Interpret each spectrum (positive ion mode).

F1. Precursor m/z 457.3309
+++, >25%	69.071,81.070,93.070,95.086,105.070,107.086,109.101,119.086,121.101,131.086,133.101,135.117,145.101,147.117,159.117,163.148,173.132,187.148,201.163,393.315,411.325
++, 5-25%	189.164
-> Composition C29H45O4+; not identified further. Confidence 1.00. Collision energy 27.5.
Peaks: 411.325 C28H43O2+ (CH2O2 lost); 393.315 C28H41O+ (CH2O2 + H2O lost); 201.163 C15H21+; 189.164 C14H21+; 187.148 C14H19+; 173.132 C13H17+; 163.148 C12H19+; 159.117 C12H15+; 147.117 C11H15+; 145.101 C11H13+; 135.117 C10H15+; 133.101 C10H13+; 131.086 C10H11+; 121.101 C9H13+; 119.086 C9H11+; 109.101 C8H13+; 107.086 C8H11+; 105.070 C8H9+; 95.086 C7H11+; 93.070 C7H9+; 81.070 C6H9+; 69.071 C5H9+

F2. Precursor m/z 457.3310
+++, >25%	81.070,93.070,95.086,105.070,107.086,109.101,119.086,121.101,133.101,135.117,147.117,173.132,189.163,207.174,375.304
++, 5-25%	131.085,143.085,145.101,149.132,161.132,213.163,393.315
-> Composition C29H45O4+; not identified further. Confidence 1.00. Collision energy 27.5.
Peaks: 393.315 C28H41O+ (CH2O2 + H2O lost); 375.304 C28H39+ (CH6O4 lost); 213.163 C16H21+; 207.174 C14H23O+; 189.163 C14H21+; 173.132 C13H17+; 161.132 C12H17+; 149.132 C11H17+; 147.117 C11H15+; 145.101 C11H13+; 143.085 C11H11+; 135.117 C10H15+; 133.101 C10H13+; 131.085 C10H11+; 121.101 C9H13+; 119.086 C9H11+; 109.101 C8H13+; 107.086 C8H11+; 105.070 C8H9+; 95.086 C7H11+; 93.070 C7H9+; 81.070 C6H9+

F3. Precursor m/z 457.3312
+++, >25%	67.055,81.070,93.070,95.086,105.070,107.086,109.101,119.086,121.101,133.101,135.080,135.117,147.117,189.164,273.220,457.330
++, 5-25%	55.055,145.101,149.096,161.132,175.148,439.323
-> Level 4: C29H45O4+. Collision energy 27.5.
Peaks: 457.330 precursor; 189.164 C14H21+; 175.148 C13H19+; 161.132 C12H17+; 149.096 C10H13O+; 147.117 C11H15+; 145.101 C11H13+; 135.117 C10H15+; 135.080 C9H11O+; 133.101 C10H13+; 121.101 C9H13+; 119.086 C9H11+; 109.101 C8H13+; 107.086 C8H11+; 105.070 C8H9+; 95.086 C7H11+; 93.070 C7H9+; 81.070 C6H9+; 67.055 C5H7+; 55.055 C4H7+

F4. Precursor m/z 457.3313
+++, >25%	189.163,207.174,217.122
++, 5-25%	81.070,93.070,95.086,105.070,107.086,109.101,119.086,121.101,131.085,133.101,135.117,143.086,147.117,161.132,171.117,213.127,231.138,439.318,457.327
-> Composition C29H45O4+; not identified further. Confidence 1.00. Collision energy 27.5.
Peaks: 457.327 precursor; 231.138 C15H19O2+; 217.122 C14H17O2+; 213.127 C15H17O+; 207.174 C14H23O+; 189.163 C14H21+; 171.117 C13H15+; 161.132 C12H17+; 147.117 C11H15+; 143.086 C11H11+; 135.117 C10H15+; 133.101 C10H13+; 131.085 C10H11+; 121.101 C9H13+; 119.086 C9H11+; 109.101 C8H13+; 107.086 C8H11+; 105.070 C8H9+; 95.086 C7H11+; 93.070 C7H9+; 81.070 C6H9+

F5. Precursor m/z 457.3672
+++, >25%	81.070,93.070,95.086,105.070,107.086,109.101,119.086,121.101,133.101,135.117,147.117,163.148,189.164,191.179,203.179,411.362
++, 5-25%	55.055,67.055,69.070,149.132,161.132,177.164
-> Ion C30H49O3+, likely [M+H]+ of C30H48O3; structure open. Likely class: Prenol lipids. Confidence 0.96. Collision energy 27.5.
Peaks: 411.362 C29H47O+ (CH2O2 lost); 203.179 C15H23+; 191.179 C14H23+; 189.164 C14H21+; 177.164 C13H21+; 163.148 C12H19+; 161.132 C12H17+; 149.132 C11H17+; 147.117 C11H15+; 135.117 C10H15+; 133.101 C10H13+; 121.101 C9H13+; 119.086 C9H11+; 109.101 C8H13+; 107.086 C8H11+; 105.070 C8H9+; 95.086 C7H11+; 93.070 C7H9+; 81.070 C6H9+; 69.070 C5H9+; 67.055 C5H7+; 55.055 C4H7+
Ranked candidates for C30H48O3 [M+H]+: Oleanolic acid, CC1(C)CCC2(C(=O)O)CCC3(C)C(=CCC4C5(C)CCC(O)C(C)(C)C5CCC43C)C2C1 (0.30); Ursolic acid, CC1CCC2(C(=O)O)CCC3(C)C(=CCC4C5(C)CCC(O)C(C)(C)C5CCC43C)C2C1C (0.15); CC(C)=C1CCC2(C(=O)O)CCC3(C)C(CCC4C5(C)CCC(O)C(C)(C)C5CCC43C)C12 (0.08); 28-oxoallobetulin, CC1(C)CCC23CCC4(C)C(CCC5C6(C)CCC(O)C(C)(C)C6CCC54C)C2C1OC3=O (0.04); Maprounic acid, CC1(C)CCC2(C(=O)O)CC=C3C(C)(CCC4C3(C)CCC3C(C)(C)C(O)CCC43C)C2C1 (0.03); other (0.40)

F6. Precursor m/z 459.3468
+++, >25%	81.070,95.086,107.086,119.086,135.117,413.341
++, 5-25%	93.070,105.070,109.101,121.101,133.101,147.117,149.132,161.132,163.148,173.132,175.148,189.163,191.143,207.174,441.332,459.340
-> Ion C29H47O4+, likely [M+H]+ of C29H46O4; structure open. Likely class: Prenol lipids. Confidence 0.78. Collision energy 27.5.
Peaks: 413.341 C28H45O2+ (CH2O2 lost); 207.174 C14H23O+; 191.143 C13H19O+; 189.163 C14H21+; 175.148 C13H19+; 173.132 C13H17+; 163.148 C12H19+; 161.132 C12H17+; 149.132 C11H17+; 147.117 C11H15+; 135.117 C10H15+; 133.101 C10H13+; 121.101 C9H13+; 119.086 C9H11+; 109.101 C8H13+; 107.086 C8H11+; 105.070 C8H9+; 95.086 C7H11+; 93.070 C7H9+; 81.070 C6H9+

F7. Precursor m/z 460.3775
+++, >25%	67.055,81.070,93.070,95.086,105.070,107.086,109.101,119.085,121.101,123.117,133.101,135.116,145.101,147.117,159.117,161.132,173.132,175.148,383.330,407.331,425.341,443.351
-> Ion C29H50NO3+, likely [M+NH4]+ of C29H46O3; structure open. Confidence 0.97. Collision energy 27.5.
Peaks: 443.351 C29H47O3+ (NH3 lost); 425.341 C29H45O2+ (H2O + NH3 lost); 407.331 C29H43O+ (2 H2O + NH3 lost); 175.148 C13H19+; 173.132 C13H17+; 161.132 C12H17+; 159.117 C12H15+; 147.117 C11H15+; 145.101 C11H13+; 135.116 C10H15+; 133.101 C10H13+; 123.117 C9H15+; 121.101 C9H13+; 119.085 C9H11+; 109.101 C8H13+; 107.086 C8H11+; 105.070 C8H9+; 95.086 C7H11+; 93.070 C7H9+; 81.070 C6H9+; 67.055 C5H7+

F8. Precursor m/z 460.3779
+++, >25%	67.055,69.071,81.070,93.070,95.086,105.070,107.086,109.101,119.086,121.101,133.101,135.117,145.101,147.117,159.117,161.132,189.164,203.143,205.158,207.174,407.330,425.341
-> Ion C29H50NO3+, likely [M+NH4]+ of C29H46O3; structure open. Confidence 0.97. Collision energy 27.5.
Peaks: 425.341 C29H45O2+ (H2O + NH3 lost); 407.330 C29H43O+ (2 H2O + NH3 lost); 207.174 C14H23O+; 205.158 C14H21O+; 203.143 C14H19O+; 189.164 C14H21+; 161.132 C12H17+; 159.117 C12H15+; 147.117 C11H15+; 145.101 C11H13+; 135.117 C10H15+; 133.101 C10H13+; 121.101 C9H13+; 119.086 C9H11+; 109.101 C8H13+; 107.086 C8H11+; 105.070 C8H9+; 95.086 C7H11+; 93.070 C7H9+; 81.070 C6H9+; 69.071 C5H9+; 67.055 C5H7+

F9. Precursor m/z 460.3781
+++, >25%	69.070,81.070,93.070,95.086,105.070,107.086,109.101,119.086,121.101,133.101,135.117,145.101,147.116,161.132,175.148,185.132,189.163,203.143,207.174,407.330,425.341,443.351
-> Composition C29H50NO3+; not identified further. Confidence 0.99. Collision energy 27.5.
Peaks: 443.351 C29H47O3+ (NH3 lost); 425.341 C29H45O2+ (H2O + NH3 lost); 207.174 C14H23O+; 203.143 C14H19O+; 189.163 C14H21+; 185.132 C14H17+; 175.148 C13H19+; 161.132 C12H17+; 147.116 C11H15+; 145.101 C11H13+; 135.117 C10H15+; 133.101 C10H13+; 121.101 C9H13+; 119.086 C9H11+; 109.101 C8H13+; 107.086 C8H11+; 105.070 C8H9+; 95.086 C7H11+; 93.070 C7H9+; 81.070 C6H9+; 69.070 C5H9+

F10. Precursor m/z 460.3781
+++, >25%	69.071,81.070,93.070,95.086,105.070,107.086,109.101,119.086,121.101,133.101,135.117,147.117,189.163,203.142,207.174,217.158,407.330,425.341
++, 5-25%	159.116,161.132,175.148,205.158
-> Ion C29H50NO3+, likely [M+NH4]+ of C29H46O3; structure open. Confidence 0.97. Collision energy 27.5.
Peaks: 425.341 C29H45O2+ (H2O + NH3 lost); 407.330 C29H43O+ (2 H2O + NH3 lost); 217.158 C15H21O+; 207.174 C14H23O+; 205.158 C14H21O+; 203.142 C14H19O+; 189.163 C14H21+; 175.148 C13H19+; 161.132 C12H17+; 159.116 C12H15+; 147.117 C11H15+; 135.117 C10H15+; 133.101 C10H13+; 121.101 C9H13+; 119.086 C9H11+; 109.101 C8H13+; 107.086 C8H11+; 105.070 C8H9+; 95.086 C7H11+; 93.070 C7H9+; 81.070 C6H9+; 69.071 C5H9+

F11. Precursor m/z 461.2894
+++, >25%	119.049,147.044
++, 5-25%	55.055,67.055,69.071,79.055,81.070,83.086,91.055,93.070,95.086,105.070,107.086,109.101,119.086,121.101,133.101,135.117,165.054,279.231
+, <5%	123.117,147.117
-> Composition C27H41O6+; not identified further. Confidence 0.99. Collision energy 27.5.
Peaks: 279.231 C18H31O2+ (C9H10O4 lost); 165.054 C9H9O3+; 147.117 C11H15+; 147.044 C9H7O2+; 135.117 C10H15+; 133.101 C10H13+; 123.117 C9H15+; 121.101 C9H13+; 119.086 C9H11+; 119.049 C8H7O+; 109.101 C8H13+; 107.086 C8H11+; 105.070 C8H9+; 95.086 C7H11+; 93.070 C7H9+; 91.055 C7H7+; 83.086 C6H11+; 81.070 C6H9+; 79.055 C6H7+; 69.071 C5H9+; 67.055 C5H7+; 55.055 C4H7+

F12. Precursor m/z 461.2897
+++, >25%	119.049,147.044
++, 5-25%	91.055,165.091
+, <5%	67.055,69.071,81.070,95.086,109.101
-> Composition C27H41O6+; not identified further. Confidence 0.99. Collision energy 27.5.
Peaks: 165.091 C10H13O2+; 147.044 C9H7O2+; 119.049 C8H7O+; 91.055 C7H7+

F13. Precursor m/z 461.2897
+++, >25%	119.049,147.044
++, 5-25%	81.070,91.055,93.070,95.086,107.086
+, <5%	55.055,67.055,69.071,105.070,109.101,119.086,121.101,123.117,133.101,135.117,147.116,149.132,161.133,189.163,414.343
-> Composition C27H41O6+; not identified further. Confidence 0.99. Collision energy 27.5.
Peaks: 147.044 C9H7O2+; 135.117 C10H15+; 121.101 C9H13+; 119.086 C9H11+; 119.049 C8H7O+; 109.101 C8H13+; 107.086 C8H11+; 95.086 C7H11+; 93.070 C7H9+; 91.055 C7H7+; 81.070 C6H9+

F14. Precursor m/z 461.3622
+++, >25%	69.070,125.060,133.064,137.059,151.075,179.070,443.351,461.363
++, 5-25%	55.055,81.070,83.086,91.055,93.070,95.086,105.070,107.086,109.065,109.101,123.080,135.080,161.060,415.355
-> Composition C29H49O4+; not identified further. Likely class: Prenol lipids. Confidence 1.00. Collision energy 27.5.
Peaks: 461.363 precursor; 443.351 C29H47O3+ (H2O lost); 179.070 C10H11O3+; 161.060 C10H9O2+; 151.075 C9H11O2+; 137.059 C8H9O2+; 135.080 C9H11O+; 133.064 C9H9O+; 125.060 C7H9O2+; 123.080 C8H11O+; 109.101 C8H13+; 109.065 C7H9O+; 107.086 C8H11+; 105.070 C8H9+; 95.086 C7H11+; 93.070 C7H9+; 91.055 C7H7+; 83.086 C6H11+; 81.070 C6H9+; 69.070 C5H9+; 55.055 C4H7+

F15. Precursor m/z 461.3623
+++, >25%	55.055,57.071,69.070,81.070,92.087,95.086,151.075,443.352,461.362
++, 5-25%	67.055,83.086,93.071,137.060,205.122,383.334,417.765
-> Composition C29H49O4+; not identified further. Likely class: Prenol lipids. Confidence 0.97. Collision energy 27.5.
Peaks: 461.362 precursor; 443.352 C29H47O3+ (H2O lost); 205.122 C13H17O2+; 151.075 C9H11O2+; 137.060 C8H9O2+; 95.086 C7H11+; 93.071 C7H9+; 83.086 C6H11+; 81.070 C6H9+; 69.070 C5H9+; 67.055 C5H7+; 57.071 C4H9+; 55.055 C4H7+
Ranked candidates for C29H48O4 [M+H]+: Cc1c(O)c(C)c(C(=O)O)c2c1CCC(C)(CCCC(C)CCCC(C)CCCC(C)C)O2 (0.25); 13'-carboxy-alpha-tocopherol, Cc1c(C)c2c(c(C)c1O)CCC(C)(CCCC(C)CCCC(C)CCCC(C)C(=O)O)O2 (0.10); Cc1c(C)c2c(c(C(=O)O)c1O)CCC(C)(CCCC(C)CCCC(C)CCCC(C)C)O2 (0.10); CC1=C(C)C(=O)C(CCC(C)(O)CCCC(C)CCCC(C)CCCC(C)C=O)=C(C)C1=O (in silico) (0.04); CC(=O)Oc1cc(C)c2c(c1)CCC(C)(CCCC(C)CCCC(C)CCCC(C)CO)O2 (in silico) (0.03); other (0.48)

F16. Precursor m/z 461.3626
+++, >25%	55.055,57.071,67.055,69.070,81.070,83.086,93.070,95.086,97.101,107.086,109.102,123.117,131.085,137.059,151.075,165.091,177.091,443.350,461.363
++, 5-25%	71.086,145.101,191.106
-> Composition C29H49O4+; not identified further. Confidence 0.99. Collision energy 27.5.
Peaks: 461.363 precursor; 191.106 C12H15O2+; 177.091 C11H13O2+; 165.091 C10H13O2+; 151.075 C9H11O2+; 145.101 C11H13+; 137.059 C8H9O2+; 131.085 C10H11+; 123.117 C9H15+; 109.102 C8H13+; 107.086 C8H11+; 97.101 C7H13+; 95.086 C7H11+; 93.070 C7H9+; 83.086 C6H11+; 81.070 C6H9+; 71.086 C5H11+; 69.070 C5H9+; 67.055 C5H7+; 57.071 C4H9+; 55.055 C4H7+

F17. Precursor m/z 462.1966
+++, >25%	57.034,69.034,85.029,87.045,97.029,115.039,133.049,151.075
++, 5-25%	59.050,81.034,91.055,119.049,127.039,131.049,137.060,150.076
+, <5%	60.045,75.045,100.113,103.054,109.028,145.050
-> Ion C20H32NO11+, likely [M+NH4]+ of C20H28O11; structure open. Likely class: Organooxygen compounds. Confidence 0.96. Collision energy 27.5.
Peaks: 151.075 C9H11O2+; 150.076 C5H12NO4+; 145.050 C6H9O4+; 137.060 C8H9O2+; 133.049 C5H9O4+; 131.049 C9H7O+; 127.039 C6H7O3+; 119.049 C8H7O+; 115.039 C5H7O3+; 97.029 C5H5O2+; 91.055 C7H7+; 87.045 C4H7O2+; 85.029 C4H5O2+; 81.034 C5H5O+; 75.045 C3H7O2+; 69.034 C4H5O+; 59.050 C3H7O+; 57.034 C3H5O+

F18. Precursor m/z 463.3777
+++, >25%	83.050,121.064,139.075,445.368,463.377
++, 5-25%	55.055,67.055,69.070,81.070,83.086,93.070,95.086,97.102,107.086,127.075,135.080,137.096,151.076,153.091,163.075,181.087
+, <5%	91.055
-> Composition C29H51O4+; not identified further. Confidence 0.98. Collision energy 27.5.
Peaks: 463.377 precursor; 445.368 C29H49O3+ (H2O lost); 181.087 C10H13O3+; 163.075 C10H11O2+; 153.091 C9H13O2+; 151.076 C9H11O2+; 139.075 C8H11O2+; 137.096 C9H13O+; 135.080 C9H11O+; 127.075 C7H11O2+; 121.064 C8H9O+; 107.086 C8H11+; 97.102 C7H13+; 95.086 C7H11+; 93.070 C7H9+; 91.055 C7H7+; 83.086 C6H11+; 83.050 C5H7O+; 81.070 C6H9+; 69.070 C5H9+; 67.055 C5H7+; 55.055 C4H7+

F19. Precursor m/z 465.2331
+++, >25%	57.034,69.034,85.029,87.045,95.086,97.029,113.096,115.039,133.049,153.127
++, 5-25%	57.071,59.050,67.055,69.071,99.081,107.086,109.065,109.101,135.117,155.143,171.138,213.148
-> Composition C21H37O11+; not identified further. Confidence 1.00. Collision energy 27.5.
Peaks: 213.148 C12H21O3+; 171.138 C10H19O2+; 155.143 C10H19O+; 153.127 C10H17O+; 135.117 C10H15+; 133.049 C5H9O4+; 115.039 C5H7O3+; 113.096 C7H13O+; 109.101 C8H13+; 109.065 C7H9O+; 107.086 C8H11+; 99.081 C6H11O+; 97.029 C5H5O2+; 95.086 C7H11+; 87.045 C4H7O2+; 85.029 C4H5O2+; 69.071 C5H9+; 69.034 C4H5O+; 67.055 C5H7+; 59.050 C3H7O+; 57.071 C4H9+; 57.034 C3H5O+

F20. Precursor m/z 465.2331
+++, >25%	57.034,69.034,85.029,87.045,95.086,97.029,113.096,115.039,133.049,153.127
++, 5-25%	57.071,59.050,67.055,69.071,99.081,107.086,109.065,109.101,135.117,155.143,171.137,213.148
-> Composition C21H37O11+; not identified further. Confidence 1.00. Collision energy 27.5.
Peaks: 213.148 C12H21O3+; 171.137 C10H19O2+; 155.143 C10H19O+; 153.127 C10H17O+; 135.117 C10H15+; 133.049 C5H9O4+; 115.039 C5H7O3+; 113.096 C7H13O+; 109.101 C8H13+; 109.065 C7H9O+; 107.086 C8H11+; 99.081 C6H11O+; 97.029 C5H5O2+; 95.086 C7H11+; 87.045 C4H7O2+; 85.029 C4H5O2+; 69.071 C5H9+; 69.034 C4H5O+; 67.055 C5H7+; 59.050 C3H7O+; 57.071 C4H9+; 57.034 C3H5O+

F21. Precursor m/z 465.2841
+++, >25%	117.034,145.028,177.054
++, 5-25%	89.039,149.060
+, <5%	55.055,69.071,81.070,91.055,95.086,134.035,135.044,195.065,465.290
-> Composition C26H41O7+; not identified further. Confidence 1.00. Collision energy 27.5.
Peaks: 465.290 precursor; 177.054 C10H9O3+; 149.060 C9H9O2+; 145.028 C9H5O2+; 117.034 C8H5O+; 89.039 C7H5+

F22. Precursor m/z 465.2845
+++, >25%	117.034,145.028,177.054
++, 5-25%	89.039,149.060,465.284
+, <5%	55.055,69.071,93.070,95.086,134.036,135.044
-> Composition C26H41O7+; not identified further. Confidence 1.00. Collision energy 27.5.
Peaks: 465.284 precursor; 177.054 C10H9O3+; 149.060 C9H9O2+; 145.028 C9H5O2+; 117.034 C8H5O+; 89.039 C7H5+; 69.071 C5H9+

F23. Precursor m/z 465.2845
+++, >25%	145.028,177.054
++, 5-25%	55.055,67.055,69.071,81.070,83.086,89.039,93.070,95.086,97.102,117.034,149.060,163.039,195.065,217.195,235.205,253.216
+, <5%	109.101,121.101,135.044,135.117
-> Composition C26H41O7+; not identified further. Confidence 1.00. Collision energy 27.5.
Peaks: 253.216 C16H29O2+; 235.205 C16H27O+; 217.195 C16H25+; 195.065 C10H11O4+; 177.054 C10H9O3+; 163.039 C9H7O3+; 149.060 C9H9O2+; 145.028 C9H5O2+; 135.117 C10H15+; 135.044 C8H7O2+; 121.101 C9H13+; 117.034 C8H5O+; 109.101 C8H13+; 97.102 C7H13+; 95.086 C7H11+; 93.070 C7H9+; 89.039 C7H5+; 83.086 C6H11+; 81.070 C6H9+; 69.071 C5H9+; 67.055 C5H7+; 55.055 C4H7+

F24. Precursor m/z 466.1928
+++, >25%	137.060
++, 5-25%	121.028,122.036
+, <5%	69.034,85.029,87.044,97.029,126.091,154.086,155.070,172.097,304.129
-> Ion C19H32NO12+, likely [M+NH4]+ of C19H28O12; structure open. Confidence 0.97. Collision energy 27.5.
Peaks: 154.086 C8H12NO2+; 137.060 C8H9O2+; 121.028 C7H5O2+; 85.029 C4H5O2+; 69.034 C4H5O+

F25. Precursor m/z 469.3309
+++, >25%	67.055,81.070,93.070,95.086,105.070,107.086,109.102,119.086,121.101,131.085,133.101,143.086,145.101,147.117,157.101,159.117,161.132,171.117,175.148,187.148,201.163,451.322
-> Ion C30H45O4+, likely [M+H]+ of C30H44O4; structure open. Likely class: Prenol lipids. Confidence 0.79. Collision energy 27.5.
Peaks: 451.322 C30H43O3+ (H2O lost); 201.163 C15H21+; 187.148 C14H19+; 175.148 C13H19+; 171.117 C13H15+; 161.132 C12H17+; 159.117 C12H15+; 157.101 C12H13+; 147.117 C11H15+; 145.101 C11H13+; 143.086 C11H11+; 133.101 C10H13+; 131.085 C10H11+; 121.101 C9H13+; 119.086 C9H11+; 109.102 C8H13+; 107.086 C8H11+; 105.070 C8H9+; 95.086 C7H11+; 93.070 C7H9+; 81.070 C6H9+; 67.055 C5H7+
Ranked candidates for C30H44O4 [M+H]+: CC1(C(=O)O)CCC2(C)CCC3(C)C(=C2C1)CC(=O)C1C2(C)CCC(=O)C(C)(C)C2CCC13C (0.08); CC1(C)CCC23CCC4(C)C(CCC5C6(C)CC(=O)C(=O)C(C)(C)C6CCC54C)C2C1OC3=O (0.03); other (0.89)

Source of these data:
Organism listed for the study: Crataegus pinnatifida
Instrument: Q Exactive
Title: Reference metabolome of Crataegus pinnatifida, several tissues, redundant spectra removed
